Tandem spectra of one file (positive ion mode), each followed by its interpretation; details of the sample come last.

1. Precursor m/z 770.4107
BIG PEAKS (> 30 %): 344.1827 [C15H26N3O6+] / 280.1658 [C14H22N3O3+] / 227.1035 [C10H15N2O4+] / 199.1084 [C9H15N2O3+] / 183.1137 [C9H15N2O2+] / 70.0661 [C4H8N+]. MID-SIZE PEAKS (10–30 %): 217.1343 [C13H17N2O+] / 155.1181 [C8H15N2O+]. SMALL PEAKS (≤ 10 %): 718.4579 / 629.1301 / 588.3028 [C24H42N7O10+] / 468.7069 / 399.2389 [C21H35O7+] / 216.1338 / 168.8839 / 155.9500 / 127.1237 [C7H15N2+] / 121.0435 / 90.0682 / 59.0812.
-> Likely formula C38H55N7O10 ([M+H]+, ion C38H56N7O10+). Confidence 0.91. Elutes at 660 s.

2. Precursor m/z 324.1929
BIG PEAKS (> 30 %): 324.1927 [precursor] / 207.1134 [C11H15N2O2+] / 179.1185 [C10H15N2O+]. SMALL PEAKS (≤ 10 %): 225.1241 / 178.0741 / 167.1184 / 151.1233 [C9H15N2+] / 137.0713 [C7H9N2O+] / 116.0710 / 70.0659.
-> Likely formula C16H25N3O4 ([M+H]+, ion C16H26N3O4+). Class: Carboxylic acids and derivatives. Confidence 0.75. Elutes at 657 s.

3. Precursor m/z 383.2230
BIG PEAKS (> 30 %): 383.2234 [precursor] / 137.0965 [C9H13O+] / 111.0811 [C7H11O+] / 81.0343 [C5H5O+]. MID-SIZE PEAKS (10–30 %): 365.2118 [C24H29O3+] / 211.1488 [C16H19+] / 183.1175 [C14H15+] / 181.1020 [C14H13+] / 179.0862 [C14H11+] / 169.1017 [C13H13+] / 167.0858 [C13H11+] / 157.1017 [C12H13+] / 155.0861 [C12H11+] / 145.1015 [C11H13+] / 145.0653 [C10H9O+] / 143.0858 [C11H11+] / 141.0703 [C11H9+] / 133.0654 [C9H9O+] / 131.0861 [C10H11+] / 129.0704 [C10H9+] / 123.0811 [C8H11O+] / 119.0862 [C9H11+] / 117.0705 [C9H9+] / 109.0653 [C7H9O+] / 107.0498 [C7H7O+] / 105.0706 [C8H9+] / 95.0862 [C7H11+] / 95.0499 [C6H7O+] / 93.0707 [C7H9+] / 91.0550 [C7H7+] / 85.0656 [C5H9O+] / 81.0707 [C6H9+] / 79.0551 [C6H7+] / 70.0661 / 67.0551 [C5H7+] / 55.0552 [C4H7+].
-> The ion is best explained as C24H31O4+. Elutes at 653 s.

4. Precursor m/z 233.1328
BIG PEAKS (> 30 %): 156.1024 [C8H14NO2+] / 149.0747 [C5H13N2OS+] / 57.0708 [C4H9+]. MID-SIZE PEAKS (10–30 %): 233.1322 [precursor] / 132.0482 [C5H10NOS+] / 131.0643 [C5H11N2S+] / 114.0920 [C6H12NO+] / 85.0656 [C5H9O+]. SMALL PEAKS (≤ 10 %): 144.0449 / 114.0378 [C5H8NS+] / 106.0505 / 102.0379 [C4H8NS+] / 86.0972 / 78.0380 [C2H8NS+] / 72.0453 [C3H6NO+].
-> Likely formula C10H20N2O2S ([M+H]+, ion C10H21N2O2S+). Class: Carboxylic acids and derivatives. Confidence 0.99. Elutes at 651 s.
Ranked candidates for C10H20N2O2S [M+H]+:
- CCC(C)C(=O)NCCC(=O)NCCS (in silico): 0.15
- not listed: 0.85

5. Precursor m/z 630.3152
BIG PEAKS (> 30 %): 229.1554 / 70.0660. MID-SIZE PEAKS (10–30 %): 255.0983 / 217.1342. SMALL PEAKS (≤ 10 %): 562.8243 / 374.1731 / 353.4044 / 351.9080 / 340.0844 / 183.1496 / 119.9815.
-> Not annotated. Elutes at 659 s.

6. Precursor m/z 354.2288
BIG PEAKS (> 30 %): 161.0965 [C11H13O+] / 159.0809 [C11H11O+] / 106.0505 [C3H8NO3+] / 103.0760 [C5H11O2+] / 70.0660 [C4H8N+] / 60.0453 [C2H6NO+]. MID-SIZE PEAKS (10–30 %): 354.2274 [precursor] / 336.2172 / 336.1812 / 222.1128 [C12H16NO3+] / 213.1641 [C16H21+] / 205.0863 / 187.0762 [C12H11O2+] / 178.1230 [C11H16NO+] / 147.1170 [C11H15+] / 133.1017 [C10H13+] / 131.0859 [C10H11+] / 121.1017 [C9H13+] / 117.0703 [C9H9+] / 95.0862 [C7H11+] / 81.0707 [C6H9+] / 71.0499 [C4H7O+] / 59.0501 [C3H7O+]. SMALL PEAKS (≤ 10 %): 240.1232 [C12H18NO4+] / 204.1023 / 196.1338 [C11H18NO2+] / 177.0919 [C11H13O2+] / 132.1026 [C6H14NO2+] / 114.0921 [C6H12NO+] / 105.0705 [C8H9+] / 97.1018 [C7H13+] / 97.0654 [C6H9O+] / 93.0707 [C7H9+] / 88.0402 [C3H6NO2+] / 87.0449 [C4H7O2+] / 69.0707 [C5H9+].
-> Likely formula C19H31NO5 ([M+H]+, ion C19H32NO5+). Confidence 0.91. Elutes at 661 s.

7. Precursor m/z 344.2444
BIG PEAKS (> 30 %): 106.0505 [C3H8NO3+]. MID-SIZE PEAKS (10–30 %): 326.2335 [C18H32NO4+] / 88.0400 [C3H6NO2+] / 60.0453 [C2H6NO+]. SMALL PEAKS (≤ 10 %): 344.2439 [precursor] / 308.2232 [C18H30NO3+] / 221.1906 [C15H25O+] / 213.1279 / 203.1802 [C15H23+] / 147.1173 [C11H15+] / 123.1174 [C9H15+] / 121.1016 [C9H13+] / 120.0660 / 109.1018 [C8H13+] / 107.0861 [C8H11+] / 95.0863 [C7H11+] / 81.0707 [C6H9+] / 70.0660 / 69.0707 [C5H9+].
-> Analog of 3-hydroxytetradecanoyl serine (CCCCCCCCCCCC(O)CC(=O)NC(CO)C(=O)O); mass difference +12.0000, +C. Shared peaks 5, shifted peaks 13. Formula C18H33NO5, [M+H]+. Elutes at 661 s.

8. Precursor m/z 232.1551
BIG PEAKS (> 30 %): 106.0505 [C3H8NO3+] / 57.0708 [C4H9+ from *CCCC]. MID-SIZE PEAKS (10–30 %): 127.1122 [C8H15O+ from *C(=O)CCCCCCC] / 88.0401 [C3H6NO2+] / 60.0453 [C2H6NO+]. SMALL PEAKS (≤ 10 %): 109.1019 [C8H13+].
-> [M+H]+ of Ser-C8:0 (C11H21NO4); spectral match. CCCCCCCC(=O)NC(CO)C(=O)O. Elutes at 656 s.

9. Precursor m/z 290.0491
BIG PEAKS (> 30 %): 290.0490 [precursor] / 244.0434 [C13H10NO2S+]. MID-SIZE PEAKS (10–30 %): 216.0121 [C11H6NO2S+]. SMALL PEAKS (≤ 10 %): 244.1343 / 227.0163 [C13H7O2S+] / 210.0557 / 182.1181 / 169.1020 / 159.0810 / 119.0861 / 106.0506 / 98.9761 / 93.0706 / 69.0707.
-> Likely formula C14H11NO4S ([M+H]+, ion C14H12NO4S+). Confidence 0.83. Elutes at 659 s.

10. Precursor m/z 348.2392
BIG PEAKS (> 30 %): 106.0505 [C3H8NO3+]. MID-SIZE PEAKS (10–30 %): 312.2177 [C17H30NO4+] / 88.0401 [C3H6NO2+] / 60.0454 [C2H6NO+]. SMALL PEAKS (≤ 10 %): 294.2076 / 207.1747 [C14H23O+] / 189.1644 / 182.1185 / 133.1015 / 109.1018 [C8H13+] / 95.0863 [C7H11+] / 93.0708 [C7H9+] / 81.0706 [C6H9+] / 70.0660 / 67.0551 [C5H7+].
-> Level 3: related to the [M+H]+ ion of 3-hydroxyundecanoyl serine, CCCCCCCCC(O)CC(=O)NC(CO)C(=O)O, with +C3H6O (+58.0419 Da). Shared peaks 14, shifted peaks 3. So [M+H]+ of C17H33NO6. The link is tentative. Elutes at 657 s.

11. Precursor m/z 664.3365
BIG PEAKS (> 30 %): 360.1935 [C19H26N3O4+] / 245.1295 [C14H17N2O2+] / 217.1344 [C13H17N2O+] / 136.0764 [C8H10NO+] / 116.0713 [C5H10NO2+] / 70.0660 [C4H8N+]. MID-SIZE PEAKS (10–30 %): 305.1503 [C16H21N2O4+] / 277.1555 [C15H21N2O3+] / 263.1395 [C14H19N2O3+] / 120.0816 [C8H10N+] / 114.0920 [C6H12NO+] / 72.0817 [C4H10N+]. SMALL PEAKS (≤ 10 %): 653.9117 / 431.3362 / 402.2023 / 295.0461 [C13H11O8+] / 294.9827 / 259.1444 [C15H19N2O2+] / 178.0868 [C10H12NO2+] / 108.1465 / 92.9890 / 74.9690 / 72.0796.
-> Likely formula C35H45N5O8 ([M+H]+, ion C35H46N5O8+). Confidence 0.96. Elutes at 648 s.
Ranked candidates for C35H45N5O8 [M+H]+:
- CC(=O)NC(C(=O)NC(Cc1ccc(O)cc1)C(=O)N1CCCC1C(=O)NC(Cc1ccccc1)C(=O)N1CCCC1C(=O)O)C(C)C (in silico): 0.13
- not listed: 0.87

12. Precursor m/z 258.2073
BIG PEAKS (> 30 %): 258.2071 [precursor] / 240.1964 [C14H26NO2+] / 144.1387 [C8H18NO+] / 127.1123 [C8H15O+]. MID-SIZE PEAKS (10–30 %): 170.1180 [C9H16NO2+] / 69.0707 [C5H9+] / 57.0344 [C3H5O+]. SMALL PEAKS (≤ 10 %): 126.1283 / 109.1017 / 106.0505 [C3H8NO3+] / 98.0607.
-> Likely formula C14H27NO3 ([M+H]+, ion C14H28NO3+). Confidence 0.98. Elutes at 660 s.

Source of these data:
Source: Bacillus amyloliquefaciens
Instrument: Q Exactive
Preparation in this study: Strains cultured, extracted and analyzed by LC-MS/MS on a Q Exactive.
This injection: strain: GZYCT-4
Data set: Tiny Earth JGI strains Batch 1
